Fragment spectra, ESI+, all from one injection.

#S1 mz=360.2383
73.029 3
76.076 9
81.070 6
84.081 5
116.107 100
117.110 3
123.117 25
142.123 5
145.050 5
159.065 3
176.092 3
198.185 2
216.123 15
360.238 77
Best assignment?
The ion is C18H34NO6+. (p = 0.97). It comes off at 2.2 min.
Annotated peaks: 360.238 = precursor | 216.123 = C10H18NO4+ | 145.050 = C6H9O4+ | 142.123 = C8H16NO+ | 123.117 = C9H15+ | 116.107 = C6H14NO+ | 84.081 = C5H10N+ | 81.070 = C6H9+ | 76.076 = C3H10NO+

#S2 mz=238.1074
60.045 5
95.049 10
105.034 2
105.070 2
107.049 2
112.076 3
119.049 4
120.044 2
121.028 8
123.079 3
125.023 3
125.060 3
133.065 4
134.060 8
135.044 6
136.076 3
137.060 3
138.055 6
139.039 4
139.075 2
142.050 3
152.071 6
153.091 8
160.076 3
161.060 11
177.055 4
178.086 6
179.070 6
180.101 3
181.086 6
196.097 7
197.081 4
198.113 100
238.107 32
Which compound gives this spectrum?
The ion is C12H16NO4+. (p = 0.98). It comes off at 2.3 min.
Annotated peaks: 238.107 = precursor | 196.097 = C10H14NO3+ | 181.086 = C10H13O3+ | 179.070 = C10H11O3+ | 178.086 = C10H12NO2+ | 177.055 = C10H9O3+ | 161.060 = C10H9O2+ | 153.091 = C9H13O2+ | 152.071 = C8H10NO2+ | 138.055 = C7H8NO2+ | 135.044 = C8H7O2+ | 134.060 = C8H8NO+ | 133.065 = C9H9O+ | 121.028 = C7H5O2+ | 119.049 = C8H7O+ | 95.049 = C6H7O+ | 60.045 = C2H6NO+

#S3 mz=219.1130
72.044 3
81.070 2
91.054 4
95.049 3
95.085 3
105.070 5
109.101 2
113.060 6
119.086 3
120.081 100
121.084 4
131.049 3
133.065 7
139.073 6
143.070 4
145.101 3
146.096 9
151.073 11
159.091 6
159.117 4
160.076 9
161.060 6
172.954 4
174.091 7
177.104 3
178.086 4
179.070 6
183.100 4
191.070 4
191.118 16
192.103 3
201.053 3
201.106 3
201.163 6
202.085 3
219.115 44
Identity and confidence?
Ion C12H15N2O2+, likely [M+H]+ of C12H14N2O2; structure open. Class: Carboxylic acids and derivatives. (p = 0.89). It comes off at 2.3 min.
Annotated peaks: 219.115 = precursor | 191.118 = C11H15N2O+ | 178.086 = C10H12NO2+ | 174.091 = C11H12NO+ | 161.060 = C10H9O2+ | 160.076 = C10H10NO+ | 159.091 = C10H11N2+ | 146.096 = C10H12N+ | 133.065 = C9H9O+ | 120.081 = C8H10N+ | 113.060 = C6H9O2+ | 105.070 = C8H9+
Chance of each structure for C12H14N2O2 [M+H]+: Cyclo(L-Phe-Ala), CC1NC(=O)C(Cc2ccccc2)NC1=O 0.11 | not listed 0.89

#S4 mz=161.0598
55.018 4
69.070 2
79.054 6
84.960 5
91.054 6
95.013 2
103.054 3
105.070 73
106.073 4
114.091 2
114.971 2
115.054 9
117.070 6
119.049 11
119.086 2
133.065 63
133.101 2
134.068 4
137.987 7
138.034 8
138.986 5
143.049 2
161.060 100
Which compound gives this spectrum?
The ion is C10H9O2+. (p = 1.00). It comes off at 2.3 min.
Annotated peaks: 161.060 = precursor | 133.065 = C9H9O+ | 119.049 = C8H7O+ | 117.070 = C9H9+ | 115.054 = C9H7+ | 105.070 = C8H9+ | 103.054 = C8H7+ | 91.054 = C7H7+ | 79.054 = C6H7+ | 55.018 = C3H3O+

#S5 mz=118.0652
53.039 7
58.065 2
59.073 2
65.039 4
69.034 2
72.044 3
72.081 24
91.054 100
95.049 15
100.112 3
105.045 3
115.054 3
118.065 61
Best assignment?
The ion is C8H8N+. (p = 1.00). It comes off at 2.3 min.
Annotated peaks: 118.065 = precursor | 91.054 = C7H7+ | 53.039 = C4H5+

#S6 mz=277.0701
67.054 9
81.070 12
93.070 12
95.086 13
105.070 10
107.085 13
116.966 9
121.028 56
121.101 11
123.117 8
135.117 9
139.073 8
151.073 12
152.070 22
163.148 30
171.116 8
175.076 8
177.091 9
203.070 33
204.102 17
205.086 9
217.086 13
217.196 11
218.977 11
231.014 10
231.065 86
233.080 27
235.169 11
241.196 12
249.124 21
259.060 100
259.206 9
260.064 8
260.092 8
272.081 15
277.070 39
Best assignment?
The ion is C14H13O6+. (p = 1.00). It comes off at 2.4 min.
Annotated peaks: 277.070 = precursor | 259.060 = C14H11O5+ | 233.080 = C13H13O4+ | 231.065 = C13H11O4+ | 205.086 = C12H13O3+ | 203.070 = C12H11O3+ | 177.091 = C11H13O2+ | 175.076 = C11H11O2+ | 121.028 = C7H5O2+ | 105.070 = C8H9+ | 93.070 = C7H9+ | 81.070 = C6H9+ | 67.054 = C5H7+

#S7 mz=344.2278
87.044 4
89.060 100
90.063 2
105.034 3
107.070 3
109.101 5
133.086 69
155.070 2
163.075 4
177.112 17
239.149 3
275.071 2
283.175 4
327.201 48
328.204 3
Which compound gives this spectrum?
[M+NH4]+ of C14H30O8: heptaethylene glycol, OCCOCCOCCOCCOCCOCCOCCO. Class: Organooxygen compounds. (p = 0.96). It comes off at 2.4 min.
Annotated peaks: 327.201 = C14H31O8+ | 177.112 = C8H17O4+ (piece *CCOCCOCCOCCO) | 133.086 = C6H13O3+ (piece *CCOCCOCCO) | 109.101 = C8H13+ | 89.060 = C4H9O2+ (piece *CCOCCO)
Chance of each structure for C14H30O8 [M+NH4]+: heptaethylene glycol, OCCOCCOCCOCCOCCOCCOCCO 0.96 | not listed 0.04

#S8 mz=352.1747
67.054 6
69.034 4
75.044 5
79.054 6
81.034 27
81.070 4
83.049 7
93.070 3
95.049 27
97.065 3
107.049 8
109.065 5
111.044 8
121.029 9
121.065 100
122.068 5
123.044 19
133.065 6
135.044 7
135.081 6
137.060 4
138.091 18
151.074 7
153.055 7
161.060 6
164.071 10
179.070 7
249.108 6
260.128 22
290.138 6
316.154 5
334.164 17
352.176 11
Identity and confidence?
Ion C18H26NO6+, likely [M+H]+ of C18H25NO6; structure open. Class: Phenols. (p = 0.92). It comes off at 2.4 min.
Annotated peaks: 352.176 = precursor | 334.164 = C18H24NO5+ | 316.154 = C18H22NO4+ | 290.138 = C16H20NO4+ | 260.128 = C15H18NO3+ | 179.070 = C10H11O3+ | 164.071 = C9H10NO2+ | 161.060 = C10H9O2+ | 153.055 = C8H9O3+ | 138.091 = C8H12NO+ | 137.060 = C8H9O2+ | 135.081 = C9H11O+ | 135.044 = C8H7O2+ | 133.065 = C9H9O+ | 123.044 = C7H7O2+ | 121.065 = C8H9O+ | 121.029 = C7H5O2+ | 111.044 = C6H7O2+ | 109.065 = C7H9O+ | 107.049 = C7H7O+ | 95.049 = C6H7O+ | 83.049 = C5H7O+ | 81.070 = C6H9+ | 81.034 = C5H5O+ | 79.054 = C6H7+ | 75.044 = C3H7O2+ | 69.034 = C4H5O+ | 67.054 = C5H7+
Chance of each structure for C18H25NO6 [M+H]+: CC(O)C(O)C(O)C(O)C=CC=CC(=O)NCCc1ccc(O)cc1 (in silico) 0.21 | not listed 0.79

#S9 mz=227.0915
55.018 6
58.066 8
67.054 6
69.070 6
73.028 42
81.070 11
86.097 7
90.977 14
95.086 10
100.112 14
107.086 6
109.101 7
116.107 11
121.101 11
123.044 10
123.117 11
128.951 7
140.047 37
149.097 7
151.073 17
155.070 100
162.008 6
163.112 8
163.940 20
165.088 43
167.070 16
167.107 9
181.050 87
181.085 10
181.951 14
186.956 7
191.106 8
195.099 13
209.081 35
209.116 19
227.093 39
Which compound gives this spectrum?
Ion C11H15O5+, likely [M+H]+ of C11H14O5; structure open. (p = 0.98). It comes off at 2.4 min.
Annotated peaks: 227.093 = precursor | 209.081 = C11H13O4+ | 181.050 = C9H9O4+ | 167.070 = C9H11O3+ | 155.070 = C8H11O3+ | 149.097 = C10H13O+ | 140.047 = C7H8O3+• | 123.044 = C7H7O2+ | 121.101 = C9H13+ | 109.101 = C8H13+ | 107.086 = C8H11+ | 95.086 = C7H11+ | 81.070 = C6H9+ | 73.028 = C3H5O2+ | 69.070 = C5H9+ | 67.054 = C5H7+ | 55.018 = C3H3O+
Chance of each structure for C11H14O5 [M+H]+: COc1cc(C(=O)CCO)cc(OC)c1O 0.09 | 3-hydroxy-1-(2-hydroxy-4,5-dimethoxyphenyl)propan-1-one, COc1cc(O)c(C(=O)CCO)cc1OC 0.04 | not listed 0.87

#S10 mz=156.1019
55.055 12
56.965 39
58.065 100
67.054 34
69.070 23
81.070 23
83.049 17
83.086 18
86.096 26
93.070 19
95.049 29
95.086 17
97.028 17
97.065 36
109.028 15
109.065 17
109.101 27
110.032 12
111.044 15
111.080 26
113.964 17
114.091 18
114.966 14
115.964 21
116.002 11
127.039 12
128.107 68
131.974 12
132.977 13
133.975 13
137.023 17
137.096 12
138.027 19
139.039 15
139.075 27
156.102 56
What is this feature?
The ion is C8H14NO2+. (p = 1.00). It comes off at 2.6 min.
Annotated peaks: 156.102 = precursor | 139.075 = C8H11O2+ | 111.080 = C7H11O+ | 111.044 = C6H7O2+ | 109.065 = C7H9O+ | 97.065 = C6H9O+ | 97.028 = C5H5O2+ | 95.086 = C7H11+ | 95.049 = C6H7O+ | 93.070 = C7H9+ | 83.086 = C6H11+ | 83.049 = C5H7O+ | 81.070 = C6H9+ | 69.070 = C5H9+ | 67.054 = C5H7+ | 55.055 = C4H7+

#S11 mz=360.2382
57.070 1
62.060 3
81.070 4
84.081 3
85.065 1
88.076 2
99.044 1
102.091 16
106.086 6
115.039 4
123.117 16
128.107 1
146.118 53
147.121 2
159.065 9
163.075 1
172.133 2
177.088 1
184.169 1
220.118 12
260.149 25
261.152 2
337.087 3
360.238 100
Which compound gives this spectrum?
Ion C18H34NO6+, likely [M+H]+ of C18H33NO6; structure open. Class: Fatty Acyls. (p = 0.99). It comes off at 2.6 min.
Annotated peaks: 360.238 = precursor | 260.149 = C12H22NO5+ | 220.118 = C9H18NO5+ | 172.133 = C9H18NO2+ | 159.065 = C7H11O4+ | 146.118 = C7H16NO2+ | 123.117 = C9H15+ | 115.039 = C5H7O3+ | 106.086 = C4H12NO2+ | 102.091 = C5H12NO+ | 84.081 = C5H10N+ | 81.070 = C6H9+ | 62.060 = C2H8NO+
Chance of each structure for C18H33NO6 [M+H]+: COC(=O)CCC(=O)OCCOCCN1C(C)(C)CC(O)CC1(C)C (in silico) 0.13 | COC(=O)CCC(=O)OC1CC(C)(C)N(OCC(C)(C)O)C(C)(C)C1 0.07 | not listed 0.80

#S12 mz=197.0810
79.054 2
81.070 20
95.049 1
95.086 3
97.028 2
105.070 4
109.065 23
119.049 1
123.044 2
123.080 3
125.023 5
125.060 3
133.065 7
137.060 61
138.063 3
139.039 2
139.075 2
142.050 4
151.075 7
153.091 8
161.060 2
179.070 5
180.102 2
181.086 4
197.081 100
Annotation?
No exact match. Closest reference: Terrein, CCCC1CC(=O)C(=O)C1=O ([M+H]+ 155.0703), shifted by +42.0106 (+C2H2O). Formula C10H12O4, [M+H]+. The formula is firmer than the structure. It comes off at 2.6 min.
Annotated peaks: 197.081 = precursor | 179.070 = C10H11O3+ | 161.060 = C10H9O2+ | 151.075 = C9H11O2+ | 137.060 = C8H9O2+ | 133.065 = C9H9O+ | 123.080 = C8H11O+ | 119.049 = C8H7O+ | 109.065 = C7H9O+ | 95.049 = C6H7O+ | 81.070 = C6H9+ | 79.054 = C6H7+

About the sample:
MS platform: Q Exactive
Study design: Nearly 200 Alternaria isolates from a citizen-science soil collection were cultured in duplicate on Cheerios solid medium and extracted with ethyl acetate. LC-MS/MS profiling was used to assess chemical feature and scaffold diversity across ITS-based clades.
Run details: time: 3 weeks; run type: medium control; material: fungal culture extract; method: C18 reverse phase, positive ESI, Q Exactive; extract: ethyl acetate
Dataset: Chemical and Genetic Fungal Diversity
Repository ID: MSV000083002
